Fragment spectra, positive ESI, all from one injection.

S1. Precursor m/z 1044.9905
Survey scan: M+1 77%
m=745.7079 i=1.000 C49H93O4+ | m=771.7235 i=0.856 C51H95O4+ | m=577.5202 i=0.690 C37H69O4+ | m=95.0861 i=0.534 C7H11+ | m=81.0704 i=0.380 C6H9+ | m=83.0861 i=0.366 C6H11+
m=97.1017 i=0.351 C7H13+ | m=109.1016 i=0.323 C8H13+ | m=549.4904 i=0.288 | m=123.1170 i=0.192 C9H15+
Identity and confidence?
Best ion formula, uncertain: C67H130NO6+. Eluted at 16.7 min.

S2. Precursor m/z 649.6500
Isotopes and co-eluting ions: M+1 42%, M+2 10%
m=71.0862 i=1.000 C5H11+ | m=57.0706 i=0.990 C4H9+ | m=85.1017 i=0.685 C6H13+ | m=57.0342 i=0.313 C3H5O+ | m=649.6422 i=0.146 | m=99.1171 i=0.117 C7H15+
m=95.0860 i=0.104 C7H11+ | m=69.0704 i=0.100 C5H9+ | m=109.1015 i=0.090 C8H13+ | m=67.0548 i=0.088 C5H7+
Annotation?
Formula C43H84O3 ([M+H]+), rings plus double bonds: 2. No structure assigned. Eluted at 16.7 min.

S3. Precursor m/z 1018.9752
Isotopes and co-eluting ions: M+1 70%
m=719.6907 i=1.000 | m=95.0860 i=0.748 C7H11+ | m=745.7037 i=0.699 | m=633.5815 i=0.590 C41H77O4+ | m=605.5502 i=0.571 C39H73O4+ | m=689.6465 i=0.547 C45H85O4+
m=717.6757 i=0.539 C47H89O4+ | m=81.0704 i=0.528 C6H9+ | m=71.0861 i=0.493 C5H11+ | m=85.1017 i=0.392 C6H13+
Which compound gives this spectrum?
[M+NH4]+ of TG 62:1, C65H124O6 (rule-based lipid annotation). Eluted at 16.7 min.

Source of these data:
Organism or sample type: Mus musculus
MS platform: Thermo Q Exactive HF-X Orbitrap
Genotype: p53 K316P mutant
Material: liver
Strain: C57BL/6J
Method: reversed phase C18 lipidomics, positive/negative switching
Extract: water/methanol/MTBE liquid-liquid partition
Sample metadata: chromatography: Reversed phase; Acquity BEH C18 (100 x 2.1mm, 1.7um)
Project: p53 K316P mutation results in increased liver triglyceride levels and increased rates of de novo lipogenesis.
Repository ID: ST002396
